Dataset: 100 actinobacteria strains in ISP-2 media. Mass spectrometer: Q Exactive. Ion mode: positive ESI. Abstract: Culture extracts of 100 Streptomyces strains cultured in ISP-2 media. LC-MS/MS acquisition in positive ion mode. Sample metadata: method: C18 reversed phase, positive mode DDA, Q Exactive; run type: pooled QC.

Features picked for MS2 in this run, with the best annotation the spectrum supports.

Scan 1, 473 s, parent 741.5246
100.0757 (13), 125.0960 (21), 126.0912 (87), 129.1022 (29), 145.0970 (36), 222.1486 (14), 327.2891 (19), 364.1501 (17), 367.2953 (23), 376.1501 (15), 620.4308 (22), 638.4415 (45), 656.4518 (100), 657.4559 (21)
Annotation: Ion C40H73N2O10+, likely [M+NH4]+ of C40H69NO10; structure open. (p = 0.96).
Ranked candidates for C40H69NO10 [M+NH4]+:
- COC1CC(CC2CCC(C)C(C(C)C(N)=O)O2)OC2(OC(C)(C3CCC(C)(C4OC(C5OC(O)(CO)C(C)CC5C)CC4C)O3)CC2C)C1C (in silico), p=0.13
- COC1CC(CC(O)CCC(C)C=C(C)C(N)=O)OC2(OC(C)(C3CCC(C)(C4OC(C5OC(O)(CO)C(C)CC5C)CC4C)O3)CC2C)C1C (in silico), p=0.03
- not listed, p=0.84
Assigned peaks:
- 100.0757 C5H10NO+
- 125.0960 C8H13O+
- 126.0912 C7H12NO+
- 129.1022 C6H13N2O+
- 145.0970 C6H13N2O2+
- 222.1486 C13H20NO2+
- 327.2891 C20H39O3+
- 367.2953 C21H39N2O3+
- 638.4415 C39H60NO6+
- 656.4518 C39H62NO7+ loss of CH11NO3

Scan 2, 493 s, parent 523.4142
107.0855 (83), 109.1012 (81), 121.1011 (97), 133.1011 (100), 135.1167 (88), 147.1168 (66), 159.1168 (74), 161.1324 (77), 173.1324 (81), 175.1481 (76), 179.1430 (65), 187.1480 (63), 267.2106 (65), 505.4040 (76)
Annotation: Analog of Dehydroeburicoic acid (C=C(CCC(C(=O)O)C1CCC2(C)C3=CCC4C(C)(CCC(O)C4(C)C)C3=CCC12C)C(C)C); mass difference +54.0470, +C4H6. That gives C35H54O3 ([M+H]+). The scaffold is a hypothesis.
Assigned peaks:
- 107.0855 C8H11+
- 109.1012 C8H13+
- 121.1011 C9H13+
- 133.1011 C10H13+
- 135.1167 C10H15+
- 147.1168 C11H15+
- 159.1168 C12H15+
- 161.1324 C12H17+
- 173.1324 C13H17+
- 175.1481 C13H19+
- 187.1480 C14H19+
- 267.2106 C20H27+
- 505.4040 C35H53O2+ loss of H2O

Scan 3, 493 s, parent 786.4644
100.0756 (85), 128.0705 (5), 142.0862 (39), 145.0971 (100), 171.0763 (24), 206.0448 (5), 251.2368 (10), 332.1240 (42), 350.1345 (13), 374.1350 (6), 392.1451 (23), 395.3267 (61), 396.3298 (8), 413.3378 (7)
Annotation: Ion formula C41H64N5O10+; adduct and structure open. Likely class: Carboxylic acids and derivatives. (p = 0.99).
Assigned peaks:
- 100.0756 C5H10NO+
- 128.0705 C6H10NO2+
- 142.0862 C7H12NO2+
- 145.0971 C6H13N2O2+
- 171.0763 C7H11N2O3+
- 206.0448 C10H8NO4+
- 251.2368 C17H31O+
- 332.1240 C16H18N3O5+
- 350.1345 C16H20N3O6+
- 374.1350 C18H20N3O6+
- 392.1451 C18H22N3O7+
- 395.3267 C23H43N2O3+
- 413.3378 C23H45N2O4+

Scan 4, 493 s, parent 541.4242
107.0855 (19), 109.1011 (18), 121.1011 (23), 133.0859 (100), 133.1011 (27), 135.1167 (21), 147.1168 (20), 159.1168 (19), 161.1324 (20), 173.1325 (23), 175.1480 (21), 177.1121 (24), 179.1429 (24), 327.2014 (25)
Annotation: Tentative composition C35H57O4+. (p = 0.63).
Assigned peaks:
- 107.0855 C8H11+
- 109.1011 C8H13+
- 121.1011 C9H13+
- 133.1011 C10H13+
- 135.1167 C10H15+
- 147.1168 C11H15+
- 159.1168 C12H15+
- 161.1324 C12H17+
- 173.1325 C13H17+
- 175.1480 C13H19+
- 179.1429 C12H19O+

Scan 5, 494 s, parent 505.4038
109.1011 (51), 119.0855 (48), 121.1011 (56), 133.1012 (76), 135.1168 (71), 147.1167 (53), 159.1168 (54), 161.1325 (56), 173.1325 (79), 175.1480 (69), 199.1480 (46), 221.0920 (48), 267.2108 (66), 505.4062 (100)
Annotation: Ion formula C35H53O2+; adduct and structure open. Another ion of the same compound would help confirm this. (p = 0.92).
Assigned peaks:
- 109.1011 C8H13+
- 119.0855 C9H11+
- 121.1011 C9H13+
- 133.1012 C10H13+
- 135.1168 C10H15+
- 147.1167 C11H15+
- 159.1168 C12H15+
- 161.1325 C12H17+
- 173.1325 C13H17+
- 175.1480 C13H19+
- 199.1480 C15H19+
- 267.2108 C20H27+
- 505.4062 precursor

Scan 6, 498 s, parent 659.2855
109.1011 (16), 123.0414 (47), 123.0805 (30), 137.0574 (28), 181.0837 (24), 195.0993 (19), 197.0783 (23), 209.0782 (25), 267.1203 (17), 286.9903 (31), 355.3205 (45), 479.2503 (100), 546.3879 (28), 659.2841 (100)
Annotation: Precursor ion composition C23H47F3N4O12P+; no structure assigned.
Assigned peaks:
- 109.1011 C8H13+
- 123.0414 C5H6F3+
- 123.0805 C8H11O+
- 137.0574 C6H8F3+
- 181.0837 C8H12F3O+
- 195.0993 C9H14F3O+
- 197.0783 C8H12F3O2+
- 209.0782 C9H12F3O2+
- 267.1203 C12H18F3O3+
- 659.2841 precursor

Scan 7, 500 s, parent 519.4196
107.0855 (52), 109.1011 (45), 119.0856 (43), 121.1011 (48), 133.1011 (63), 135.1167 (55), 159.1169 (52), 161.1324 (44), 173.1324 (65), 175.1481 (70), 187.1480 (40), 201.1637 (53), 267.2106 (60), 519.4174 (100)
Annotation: Ion formula C36H55O2+; adduct and structure open. Another ion of the same compound would help confirm this. (p = 0.93).
Assigned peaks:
- 107.0855 C8H11+
- 109.1011 C8H13+
- 119.0856 C9H11+
- 121.1011 C9H13+
- 133.1011 C10H13+
- 135.1167 C10H15+
- 159.1169 C12H15+
- 161.1324 C12H17+
- 173.1324 C13H17+
- 175.1481 C13H19+
- 187.1480 C14H19+
- 201.1637 C15H21+
- 267.2106 C20H27+
- 519.4174 precursor

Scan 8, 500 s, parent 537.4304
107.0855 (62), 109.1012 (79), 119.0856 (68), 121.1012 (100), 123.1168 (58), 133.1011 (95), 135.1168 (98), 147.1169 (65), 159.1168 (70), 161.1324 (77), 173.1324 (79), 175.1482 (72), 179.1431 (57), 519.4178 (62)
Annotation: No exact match. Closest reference: Dehydroeburicoic acid, C=C(CCC(C(=O)O)C1CCC2(C)C3=CCC4C(C)(CCC(O)C4(C)C)C3=CCC12C)C(C)C ([M+H]+ 469.3676), shifted by +68.0626 (+C5H8). Likely C36H56O3, observed as [M+H]+. The formula is firmer than the structure.
Assigned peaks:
- 107.0855 C8H11+
- 109.1012 C8H13+
- 119.0856 C9H11+
- 121.1012 C9H13+
- 123.1168 C9H15+
- 133.1011 C10H13+
- 135.1168 C10H15+
- 147.1169 C11H15+
- 159.1168 C12H15+
- 161.1324 C12H17+
- 173.1324 C13H17+
- 175.1482 C13H19+
- 519.4178 C36H55O2+ loss of H2O

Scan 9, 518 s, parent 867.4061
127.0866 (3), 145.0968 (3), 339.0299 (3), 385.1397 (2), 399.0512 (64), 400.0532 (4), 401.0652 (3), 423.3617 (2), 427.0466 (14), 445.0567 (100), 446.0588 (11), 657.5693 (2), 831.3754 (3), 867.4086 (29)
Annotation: Not annotated.

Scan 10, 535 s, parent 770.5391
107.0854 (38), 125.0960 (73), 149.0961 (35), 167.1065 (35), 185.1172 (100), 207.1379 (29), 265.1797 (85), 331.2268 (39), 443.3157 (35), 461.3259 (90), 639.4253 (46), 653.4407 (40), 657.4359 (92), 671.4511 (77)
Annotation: Ion C42H76NO11+, likely [M+NH4]+ of C42H72O11; structure open. (p = 0.94).
Assigned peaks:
- 107.0854 C8H11+
- 125.0960 C8H13O+
- 149.0961 C10H13O+
- 167.1065 C10H15O2+
- 185.1172 C10H17O3+
- 207.1379 C13H19O2+
- 265.1797 C16H25O3+
- 331.2268 C21H31O3+
- 461.3259 C28H45O5+
- 639.4253 C39H59O7+
- 653.4407 C40H61O7+
- 657.4359 C39H61O8+
- 671.4511 C40H63O8+ loss of C2H13NO3

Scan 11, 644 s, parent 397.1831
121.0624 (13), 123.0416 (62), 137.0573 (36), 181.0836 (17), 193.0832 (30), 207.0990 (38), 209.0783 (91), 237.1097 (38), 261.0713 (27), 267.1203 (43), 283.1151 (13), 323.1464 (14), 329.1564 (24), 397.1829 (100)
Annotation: Ion C18H30NaO8+, likely [M+Na]+ of C18H30O8; structure open. (p = 0.94).
Assigned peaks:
- 121.0624 C6H10NaO+
- 123.0416 C5H8NaO2+
- 137.0573 C6H10NaO2+
- 181.0836 C8H14NaO3+
- 193.0832 C9H14NaO3+
- 207.0990 C10H16NaO3+
- 209.0783 C9H14NaO4+
- 237.1097 C11H18NaO4+
- 267.1203 C12H20NaO5+
- 283.1151 C12H20NaO6+
- 323.1464 C15H24NaO6+ loss of C3H6O2
- 329.1564 C14H26NaO7+ loss of C4H4O
- 397.1829 precursor
